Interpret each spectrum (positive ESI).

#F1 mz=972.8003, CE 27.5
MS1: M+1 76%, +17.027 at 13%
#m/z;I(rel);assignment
71.086;294;C5H11+
79.054;404;C6H7+
81.070;802;C6H9+
83.086;359;C6H11+
91.055;641;C7H7+
93.070;537;C7H9+
95.086;959;C7H11+
105.070;541;C8H9+
107.086;388;C8H11+
109.101;541;C8H13+
117.070;382;C9H9+
119.086;536;C9H11+
121.102;413;C9H13+
131.086;387;C10H11+
133.102;526;C10H13+
203.180;452;C15H23+
625.521;683;C41H69O4+
904.749;999;C58H98NO6+ (loss of C5H8)
Annotation: Ion formula C63H106NO6+; adduct and structure open. Confidence 1.00. Elutes at 20.4 min.

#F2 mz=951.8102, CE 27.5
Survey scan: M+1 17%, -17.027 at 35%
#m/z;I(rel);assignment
67.055;628;C5H7+
69.070;316;C5H9+
79.054;353;C6H7+
81.070;999;C6H9+
83.086;343;C6H11+
91.054;378;C7H7+
93.070;534;C7H9+
95.086;904;C7H11+
105.070;318;C8H9+
107.086;292;C8H11+
109.102;524;C8H13+
119.086;390;C9H11+
121.102;488;C9H13+
133.102;346;C10H13+
135.117;287;C10H15+
203.180;327;C15H23+
629.543;450;C40H71NO4+•
630.542;281;C44H70O2+•
Annotation: Ion formula C60H107N2O6+; adduct and structure open. Another ion of the same compound would help confirm this. Confidence 0.96. Elutes at 20.3 min.

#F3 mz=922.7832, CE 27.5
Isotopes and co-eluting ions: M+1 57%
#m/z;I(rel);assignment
67.055;727;C5H7+
69.070;250;C5H9+
79.054;276;C6H7+
81.070;999;C6H9+
83.086;241;C6H11+
93.070;436;C7H9+
95.086;929;C7H11+
105.070;222;C8H9+
107.086;245;C8H11+
109.102;500;C8H13+
121.101;490;C9H13+
123.117;382;C9H15+
133.101;267;C10H13+
135.117;318;C10H15+
263.238;265;C18H31O+
573.488;223;C37H65O4+
599.505;688;C39H67O4+
625.522;980;C41H69O4+
Annotation: triacylglycerol; TG 56:7; C59H100O6; [M+NH4]+. Elutes at 20.0 min.

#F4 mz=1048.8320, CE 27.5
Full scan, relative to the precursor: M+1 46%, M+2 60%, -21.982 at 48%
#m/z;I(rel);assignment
81.070;482;C6H9+
91.055;999;C7H7+
91.951;820;
95.086;365;C7H11+
105.071;470;C8H9+
107.086;320;C8H11+
109.102;240;C8H13+
117.071;520;C9H9+
119.086;506;C9H11+
131.086;416;C10H11+
133.101;445;C10H13+
147.118;267;C11H15+
187.148;271;C14H19+
203.180;307;C15H23+
257.894;210;
264.271;234;C18H34N+
310.311;415;C20H40NO+
701.548;332;C47H73O4+
Annotation: Ion formula C69H110NO6+; adduct and structure open. Confidence 0.98. Elutes at 20.2 min.

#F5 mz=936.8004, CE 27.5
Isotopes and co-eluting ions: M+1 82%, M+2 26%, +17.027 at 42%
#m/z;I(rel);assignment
67.055;616;C5H7+
69.070;455;C5H9+
79.054;311;C6H7+
81.070;908;C6H9+
83.086;624;C6H11+
91.054;404;C7H7+
93.070;342;C7H9+
95.086;999;C7H11+
97.102;385;C7H13+
105.070;304;C8H9+
107.086;373;C8H11+
109.102;588;C8H13+
121.102;503;C9H13+
123.117;316;C9H15+
133.101;307;C10H13+
135.117;460;C10H15+
589.522;759;C38H69O4+
615.540;483;
Annotation: Ion formula C60H106NO6+; adduct and structure open. Confidence 1.00. Elutes at 20.5 min.

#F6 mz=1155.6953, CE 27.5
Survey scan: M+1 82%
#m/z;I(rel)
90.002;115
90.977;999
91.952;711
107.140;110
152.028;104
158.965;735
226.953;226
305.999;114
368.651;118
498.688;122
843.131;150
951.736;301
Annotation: No confident match or formula. Elutes at 20.1 min.

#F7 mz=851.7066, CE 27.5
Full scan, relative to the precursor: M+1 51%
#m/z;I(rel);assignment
67.055;58;C5H7+
81.070;83;C6H9+
83.086;42;C6H11+
91.954;69;
95.086;89;C7H11+
97.102;49;C7H13+
109.102;59;C8H13+
121.102;37;C9H13+
123.118;33;C9H15+
547.473;117;
549.489;104;
569.456;160;
571.472;98;
575.508;67;C37H67O4+
597.485;77;C37H66NaO4+
601.522;73;
623.502;93;C39H68NaO4+
851.713;999;C53H96NaO6+ precursor
Annotation: C53H96NaO6+; most likely C53H96O6 as [M+Na]+. No structure assigned. Confidence 0.95. Elutes at 20.2 min.

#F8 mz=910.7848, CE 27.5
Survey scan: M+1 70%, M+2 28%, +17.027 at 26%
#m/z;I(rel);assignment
67.055;614;C5H7+
69.070;379;C5H9+
81.070;999;C6H9+
83.086;478;C6H11+
91.054;316;C7H7+
93.070;360;C7H9+
95.086;959;C7H11+
97.101;364;C7H13+
107.086;315;C8H11+
109.102;660;C8H13+
119.086;367;C9H11+
121.102;558;C9H13+
123.117;325;C9H15+
133.102;368;C10H13+
135.117;328;C10H15+
203.180;483;C15H23+
575.505;351;C37H67O4+
589.520;858;C38H69O4+
Annotation: Lipid: TG 55:6 (C58H100O6, [M+NH4]+). Elutes at 20.4 min.

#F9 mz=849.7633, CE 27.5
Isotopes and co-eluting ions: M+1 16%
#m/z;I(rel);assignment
67.055;480;C5H7+
69.070;431;C5H9+
81.070;939;C6H9+
83.086;563;C6H11+
95.086;999;C7H11+
96.089;386;
97.102;355;C7H13+
109.101;594;C8H13+
123.117;469;C9H15+
549.482;565;C30H65N2O6+
550.490;878;
551.496;899;
552.499;551;C34H66NO4+
575.496;532;C36H65NO4+•
576.503;695;C36H66NO4+
577.514;541;C32H69N2O6+
578.516;438;C36H68NO4+
604.533;370;C38H70NO4+
Annotation: Ion formula C52H101N2O6+; adduct and structure open. Another ion of the same compound would help confirm this. Confidence 0.96. Elutes at 20.3 min.

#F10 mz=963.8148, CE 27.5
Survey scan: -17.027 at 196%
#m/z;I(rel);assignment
67.055;491;C5H7+
79.055;515;C6H7+
80.948;263;
81.070;999;C6H9+
82.945;643;
83.086;391;C6H11+
91.950;802;
95.086;513;C7H11+
107.086;409;C8H11+
109.102;536;C8H13+
135.118;313;C10H15+
273.021;280;
878.719;400;C55H94N2O6+•
903.735;465;C58H97NO6+•
Annotation: Ion formula C61H107N2O6+; adduct and structure open. Another ion of the same compound would help confirm this. Confidence 0.98. Elutes at 20.4 min.

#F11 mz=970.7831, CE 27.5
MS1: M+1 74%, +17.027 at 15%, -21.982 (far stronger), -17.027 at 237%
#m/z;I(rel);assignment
79.054;608;C6H7+
81.070;940;C6H9+
83.086;360;C6H11+
91.055;999;C7H7+
93.070;587;C7H9+
95.086;906;C7H11+
105.070;625;C8H9+
107.086;373;C8H11+
109.102;430;C8H13+
117.070;536;C9H9+
119.086;693;C9H11+
121.101;368;C9H13+
129.071;380;C10H9+
131.086;558;C10H11+
133.101;540;C10H13+
143.086;357;C11H11+
625.522;433;C41H69O4+
902.734;707;C59H98O6+•
Annotation: Tentative composition C63H104NO6+. Elutes at 20.1 min.

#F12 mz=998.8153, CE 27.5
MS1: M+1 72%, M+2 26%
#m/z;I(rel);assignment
79.055;379;C6H7+
81.070;999;C6H9+
91.055;684;C7H7+
93.070;615;C7H9+
95.086;946;C7H11+
105.070;441;C8H9+
107.086;339;C8H11+
109.101;415;C8H13+
117.070;311;C9H9+
119.086;660;C9H11+
121.102;407;C9H13+
131.086;543;C10H11+
133.102;601;C10H13+
145.102;320;C11H13+
203.180;498;C15H23+
337.274;518;C21H37O3+
651.535;312;C43H71O4+
677.549;316;C45H73O4+
Annotation: Level 3: TG 62:11 | C65H104O6 | [M+NH4]+. Sum composition; the individual chains are not resolved. Elutes at 20.1 min.

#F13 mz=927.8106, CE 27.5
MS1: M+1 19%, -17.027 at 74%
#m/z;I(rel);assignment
67.055;608;C5H7+
69.070;308;C5H9+
81.070;999;C6H9+
83.086;437;C6H11+
91.952;572;
93.070;395;C7H9+
95.086;913;C7H11+
96.089;259;
109.102;458;C8H13+
121.101;409;C9H13+
123.117;263;C9H15+
597.490;294;C39H65O4+
603.526;383;C38H69NO4+•
604.529;284;C38H70NO4+
627.528;291;C40H69NO4+•
628.540;314;
629.541;300;C40H71NO4+•
671.503;417;
Annotation: Ion formula C58H107N2O6+; adduct and structure open. Another ion of the same compound would help confirm this. Confidence 0.94. Elutes at 20.5 min.

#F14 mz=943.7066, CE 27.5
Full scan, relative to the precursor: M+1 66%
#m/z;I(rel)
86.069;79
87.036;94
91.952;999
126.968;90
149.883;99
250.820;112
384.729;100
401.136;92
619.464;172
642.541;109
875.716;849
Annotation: Not annotated. Elutes at 20.1 min.

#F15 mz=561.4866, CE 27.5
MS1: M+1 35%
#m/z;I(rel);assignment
57.070;612;C4H9+
67.055;501;C5H7+
69.070;326;C5H9+
71.086;506;C5H11+
81.070;826;C6H9+
83.086;402;C6H11+
85.102;332;C6H13+
91.951;289;
93.070;142;C7H9+
95.086;999;C7H11+
97.102;160;C7H13+
107.086;169;C8H11+
109.102;529;C8H13+
121.102;193;C9H13+
123.117;241;C9H15+
137.133;138;C10H17+
263.238;136;C18H31O+
561.488;539;C36H65O4+ precursor
Annotation: Ion formula C36H65O4+; adduct and structure open. Confidence 1.00. Elutes at 20.1 min.
Possible structures for C36H66O5 [M+H-H2O]+ (probability): 4% CCCCCCC(O)CC=CCCCCCCCC(=O)OC(=O)CCCCCCCC=CCC(O)CCCCCC | 4% CCCCCC=CCC(CCCCCCCCC(=O)O)OC(CC=CCCCCC)CCCCCCCCC(=O)O | 4% CCCCCCC(CC=CCCCCCCCC(=O)O)OC(CC=CCCCCCCCC(=O)O)CCCCCC | 3% CCCCCCC(O)CC=CCCCCCCCC(=O)OC(CC=CCCCCCCCC(=O)O)CCCCCC | 85% not listed

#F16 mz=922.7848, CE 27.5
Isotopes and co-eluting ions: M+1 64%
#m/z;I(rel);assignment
67.055;440;C5H7+
69.070;187;C5H9+
71.086;216;C5H11+
81.070;631;C6H9+
83.086;307;C6H11+
85.101;246;C6H13+
91.055;227;C7H7+
93.070;228;C7H9+
95.086;750;C7H11+
97.102;180;C7H13+
109.102;448;C8H13+
119.086;174;C9H11+
121.102;255;C9H13+
123.117;255;C9H15+
133.102;179;C10H13+
575.505;999;C37H67O4+
625.520;178;C41H69O4+
649.518;207;C43H69O4+
Annotation: triacylglycerol; TG 56:7; C59H100O6; [M+NH4]+. Elutes at 20.4 min.

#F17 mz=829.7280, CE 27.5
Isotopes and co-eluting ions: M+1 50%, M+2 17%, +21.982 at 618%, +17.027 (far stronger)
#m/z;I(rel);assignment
67.054;367;C5H7+
69.070;333;C5H9+
71.086;512;C5H11+
81.070;769;C6H9+
83.086;367;C6H11+
85.101;331;C6H13+
95.086;999;C7H11+
97.102;363;C7H13+
109.102;595;C8H13+
121.102;300;C9H13+
123.117;373;C9H15+
135.117;210;C10H15+
285.243;201;C17H33O3+
313.275;245;C19H37O3+
499.452;232;C34H59O2+
573.490;318;C37H65O4+
601.519;216;C39H69O4+
829.731;278;C53H97O6+ precursor
Annotation: Tentative composition C53H97O6+. Elutes at 20.3 min.

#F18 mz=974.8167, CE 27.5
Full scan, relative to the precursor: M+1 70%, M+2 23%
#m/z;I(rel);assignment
69.070;384;C5H9+
79.055;418;C6H7+
81.070;998;C6H9+
91.055;593;C7H7+
91.950;385;
93.070;584;C7H9+
95.086;999;C7H11+
105.070;423;C8H9+
107.086;468;C8H11+
109.101;485;C8H13+
119.086;454;C9H11+
121.102;508;C9H13+
133.102;531;C10H13+
135.117;430;C10H15+
203.180;480;C15H23+
339.290;383;C21H39O3+
627.539;382;C41H71O4+
653.553;527;C43H73O4+
Annotation: Lipid: TG 60:9 (C63H104O6, [M+NH4]+). Elutes at 20.4 min.

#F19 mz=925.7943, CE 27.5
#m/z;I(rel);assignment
67.055;752;C5H7+
81.070;999;C6H9+
83.086;345;C6H11+
91.954;315;
93.070;447;C7H9+
95.086;923;C7H11+
107.086;279;C8H11+
109.102;497;C8H13+
121.102;345;C9H13+
123.117;327;C9H15+
575.503;419;
597.486;340;
601.512;287;C38H67NO4+•
621.486;847;C36H65N2O6+
627.529;293;C36H71N2O6+
628.533;299;C40H70NO4+
645.489;425;C38H65N2O6+
669.486;880;
Annotation: Ion formula C58H105N2O6+; adduct and structure open. Another ion of the same compound would help confirm this. Confidence 0.98. Elutes at 20.0 min.

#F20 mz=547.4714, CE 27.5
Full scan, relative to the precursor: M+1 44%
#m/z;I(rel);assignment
57.070;556;C4H9+
67.055;599;C5H7+
69.070;433;C5H9+
71.086;461;C5H11+
79.055;133;C6H7+
81.070;894;C6H9+
83.086;297;C6H11+
85.101;307;C6H13+
95.086;999;C7H11+
97.101;246;C7H13+
109.102;618;C8H13+
121.102;196;C9H13+
123.117;326;C9H15+
135.117;130;C10H15+
137.133;141;C10H17+
211.207;223;C14H27O+
263.238;154;C18H31O+
547.472;698;C35H63O4+ precursor
Annotation: Ion formula C35H63O4+; adduct and structure open. Likely class: Glycerolipids. Confidence 0.99. Elutes at 20.3 min.

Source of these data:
Organism or sample type: Mus musculus
Acquired on: Thermo Q Exactive Orbitrap
Medium: high-fat diet
Material: blood plasma
Treatment: vehicle
This injection: diet: HFD; sample source: Plasma; chromatography: Reversed phase; Thermo Acclaim C30 (150 x 2.1mm,3um)
Title: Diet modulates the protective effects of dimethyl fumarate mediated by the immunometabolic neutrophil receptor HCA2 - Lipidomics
